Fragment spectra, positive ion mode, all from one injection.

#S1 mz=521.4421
83.0858 / 18% [C6H11+]
85.1014 / 100% [C6H13+]
87.0443 / 8% [C4H7O2+]
87.0807 / 21% [C5H11O+]
89.0599 / 39%
97.1014 / 24% [C7H13+]
99.1170 / 10% [C7H15+]
103.0755 / 24% [C5H11O2+]
111.1170 / 15% [C8H15+]
113.1325 / 5% [C8H17+]
117.0912 / 13% [C6H13O2+]
125.1325 / 4% [C9H17+]
127.1483 / 3%
133.0861 / 6%
213.2214 / 3%
271.2637 / 11% [C17H35O2+]
329.3058 / 5% [C20H41O3+]
377.2166 / 3%
C29H61O7+; most likely C29H60O7 as [M+H]+. No structure assigned. (p = 0.92). tR 8.0 min.
Chance of each structure for C29H60O7 [M+H]+: 16% CCCCCCCCCCCCCCOCC(C)OCC(C)OCC(C)OCCOCCOCCO; 84% not listed

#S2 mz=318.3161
91.0544 / 9% [C7H7+]
105.0700 / 100% [C8H9+]
119.0857 / 79% [C9H11+]
198.2218 / 9% [C13H28N+]
212.2375 / 23% [C14H30N+]
214.2529 / 3%
226.2532 / 4% [C15H32N+ loss of C7H8]
318.3159 / 70% [C22H40N+ (precursor)]
The ion is C22H40N+. Class: Benzene and substituted derivatives. (p = 1.00). tR 6.0 min.

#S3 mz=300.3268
85.1015 / 2%
86.0967 / 79% [C5H12N+]
104.1072 / 80% [C5H14NO+]
300.3267 / 100% [C19H42NO+ (precursor)]
The ion is C19H42NO+. Class: Organonitrogen compounds. (p = 1.00). tR 5.6 min.

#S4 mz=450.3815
81.0702 / 7% [C6H9+]
85.1015 / 100% [C6H13+]
87.0442 / 27% [C4H7O2+]
87.0806 / 9% [C5H11O+]
89.0599 / 78%
97.0649 / 14% [C6H9O+]
97.1015 / 19% [C7H13+]
99.1169 / 15% [C7H15+]
101.0599 / 18% [C5H9O2+]
111.1170 / 16% [C8H15+]
115.0756 / 38% [C6H11O2+]
117.0912 / 15% [C6H13O2+]
133.0864 / 8%
169.1953 / 12% [C12H25+]
175.1329 / 7% [C9H19O3+]
213.2211 / 7% [C14H29O+]
301.2746 / 24% [C18H37O3+]
450.3799 / 9% [C24H52NO6+ (precursor)]
C24H52NO6+; most likely C24H48O6 as [M+NH4]+. No structure assigned. (p = 0.97). tR 7.3 min.

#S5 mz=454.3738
83.0857 / 6% [C6H11+]
85.1014 / 8% [C6H13+]
87.0443 / 15% [C4H7O2+]
87.0807 / 12% [C5H11O+]
89.0598 / 100% [C4H9O2+]
97.1014 / 5% [C7H13+]
103.0755 / 4% [C5H11O2+]
113.1326 / 26% [C8H17+]
117.0911 / 21% [C6H13O2+]
133.0860 / 18% [C6H13O3+]
135.1015 / 4% [C6H15O3+]
157.1589 / 36% [C10H21O+]
175.1331 / 12% [C9H19O3+]
191.1279 / 5% [C9H19O4+]
201.1850 / 15% [C12H25O2+]
245.2114 / 47% [C14H29O3+]
303.2542 / 8%
437.3476 / 11% [C23H49O7+ loss of NH3]
C23H52NO7+; most likely C23H48O7 as [M+NH4]+. No structure assigned. Class: Organooxygen compounds. (p = 0.98). tR 6.0 min.

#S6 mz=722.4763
85.1014 / 14% [C6H13+]
86.0965 / 10% [C5H12N+]
87.0442 / 36% [C4H7O2+]
89.0598 / 100%
91.0543 / 5% [C7H7+]
93.0700 / 5% [C7H9+]
121.0650 / 20% [C8H9O+]
131.0700 / 7% [C6H11O3+]
133.0860 / 50%
147.0804 / 12% [C10H11O+]
149.0965 / 8% [C10H13O+]
165.0916 / 7% [C10H13O2+]
175.0968 / 5% [C8H15O4+]
177.1127 / 12%
184.0735 / 84% [C5H15NO4P+]
247.2063 / 16% [C17H27O+]
291.2314 / 12% [C19H31O2+]
722.4813 / 8% [C40H69NO8P+ (precursor)]
Lipid: PC 32:6 (C40H68NO8P, [M+H]+). tR 6.1 min.

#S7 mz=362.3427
91.0546 / 5% [C7H7+]
93.0701 / 100% [C7H9+]
121.1013 / 23% [C9H13+]
131.0855 / 4% [C10H11+]
149.0964 / 76% [C10H13O+]
212.2377 / 17% [C14H30N+]
214.2534 / 9% [C14H32N+]
362.3423 / 50% [C24H44NO+ (precursor)]
The ion is C24H44NO+. (p = 1.00). tR 5.8 min.

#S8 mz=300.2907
85.1015 / 4% [C6H13+]
86.0967 / 25% [C5H12N+]
95.0858 / 3% [C7H11+]
104.0708 / 28% [C4H10NO2+]
104.1072 / 31% [C5H14NO+]
109.1016 / 2% [C8H13+]
137.0968 / 2% [C9H13O+]
282.2798 / 3% [C18H36NO+ loss of H2O]
300.2911 / 100% [C18H38NO2+ (precursor)]
C18H38NO2+; most likely C18H37NO2 as [M+H]+. No structure assigned. (p = 0.74). tR 5.5 min.

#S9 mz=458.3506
81.0702 / 17% [C6H9+]
85.1015 / 28% [C6H13+]
89.0599 / 98%
91.0546 / 13% [C7H7+]
93.0702 / 32% [C7H9+]
95.0493 / 14% [C6H7O+]
107.0856 / 15% [C8H11+]
109.1015 / 18% [C8H13+]
121.0650 / 100% [C8H9O+]
133.0862 / 54%
135.0805 / 13% [C9H11O+]
147.0807 / 20% [C10H11O+]
165.0914 / 54% [C10H13O2+]
209.1178 / 21% [C12H17O3+]
247.2060 / 20% [C17H27O+]
291.2335 / 21%
315.1806 / 65% [C16H27O6+]
441.3230 / 31% [C25H45O6+ loss of NH3]
C25H48NO6+; most likely C25H44O6 as [M+NH4]+. No structure assigned. (p = 0.97). tR 6.5 min.
Chance of each structure for C25H44O6 [M+NH4]+: 15% CCCCCCC(C)(C)c1ccc(OCCOCCOCCOCCOCCO)cc1; 12% CCCCCCCCCc1ccc(OCCOCCOCCOCCOCCO)cc1; 73% not listed

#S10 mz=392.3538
84.0810 / 9% [C5H10N+]
91.0544 / 37% [C7H7+]
119.0858 / 64% [C9H11+]
134.0966 / 35% [C9H12N+]
135.1045 / 41% [C9H13N+•]
156.1751 / 10% [C10H22N+]
162.1280 / 21% [C11H16N+]
163.1358 / 12% [C11H17N+•]
198.2221 / 10% [C13H28N+]
212.2375 / 9% [C14H30N+]
226.2172 / 7% [C14H28NO+]
260.2385 / 7% [C18H30N+]
284.2952 / 13% [C18H38NO+]
304.2640 / 43% [C20H34NO+ loss of C5H12O]
318.2797 / 72% [C21H36NO+ loss of C4H10O]
332.2952 / 43% [C22H38NO+ loss of C3H8O]
346.3115 / 14% [C23H40NO+ loss of C2H6O]
392.3529 / 100% [C25H46NO2+ (precursor)]
The ion is C25H46NO2+. (p = 1.00). tR 5.6 min.

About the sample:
Source given for the study: Homo sapiens
MS platform: Q Exactive
Preparation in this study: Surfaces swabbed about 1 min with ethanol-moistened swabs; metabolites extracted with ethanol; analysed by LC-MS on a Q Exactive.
Material: surface swab
Extract: ethanol
Setting: house
Title: Homechem LCMS data
